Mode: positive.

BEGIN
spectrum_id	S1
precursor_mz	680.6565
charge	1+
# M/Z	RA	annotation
81.070	74	C6H9+
93.070	40	C7H9+
95.086	75	C7H11+
109.101	59	C8H13+
121.101	71	C9H13+
135.117	61	C10H15+
181.122	40	C11H17O2+
595.582	100	C42H75O+ (CH11NO3 lost)
613.592	49	C42H77O2+ (CH9NO2 lost)
627.607	33	C43H79O2+ (2 H2O + NH3 lost)
END
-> Ion formula C43H86NO4+; adduct and structure open. Estimated probability 0.99. RT 10.7 min.

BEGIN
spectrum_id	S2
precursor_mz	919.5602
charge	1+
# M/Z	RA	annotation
505.223	100
549.213	37	C32H29N4O5+
554.254	30	C34H36NO6+
563.226	86	C30H33N3O8+•
567.225	52	C32H31N4O6+
581.241	44	C33H33N4O6+
609.235	69	C34H33N4O7+
623.255	65
641.262	87	C35H37N4O8+
887.533	41	C54H71N4O7+ (CH4O lost)
END
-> C55H75N4O8+; most likely C55H74N4O8 as [M+H]+. No structure assigned. Likely class: Tetrapyrroles and derivatives. Estimated probability 0.91. RT 11.1 min.

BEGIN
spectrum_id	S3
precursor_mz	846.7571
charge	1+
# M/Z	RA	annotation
81.070	36	C6H9+
83.086	20	C6H11+
85.102	17	C6H13+
93.070	19	C7H9+
95.086	53	C7H11+
109.101	24	C8H13+
121.102	22	C9H13+
261.222	21	C18H29O+
551.503	40	C35H67O4+
573.489	100	C37H65O4+
END
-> [M+NH4]+ of TG 50:3, C53H96O6 (rule-based lipid annotation). Only the total of carbons and double bonds is known. RT 11.7 min.

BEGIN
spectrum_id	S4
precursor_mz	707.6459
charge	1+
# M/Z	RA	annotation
81.070	4	C6H9+
83.086	3
130.065	100	C9H8N+
156.081	9	C11H10N+
170.097	5	C12H12N+
368.331	6	C26H42N+
394.347	72	C28H44N+
411.374	36	C28H47N2+
689.635	42	C47H81N2O+ (H2O lost)
707.646	9	C47H83N2O2+ precursor
END
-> C47H83N2O2+ fits the precursor and fragments; [M+H]+ of C47H82N2O2. Structure not assigned. RT 12.6 min.

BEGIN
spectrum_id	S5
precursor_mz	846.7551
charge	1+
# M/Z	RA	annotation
81.070	34	C6H9+
83.086	11	C6H11+
85.102	14	C6H13+
95.086	44	C7H11+
109.102	24	C8H13+
119.086	11	C9H11+
261.221	18	C18H29O+
313.272	10
551.503	62	C35H67O4+
573.489	100	C37H65O4+
END
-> Lipid: TG 50:3 (C53H96O6, [M+NH4]+). RT 12.7 min.

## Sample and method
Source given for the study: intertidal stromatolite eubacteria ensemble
MS platform: Q Exactive
Preparation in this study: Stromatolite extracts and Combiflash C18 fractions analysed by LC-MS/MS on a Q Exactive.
Setting: intertidal pool
Title: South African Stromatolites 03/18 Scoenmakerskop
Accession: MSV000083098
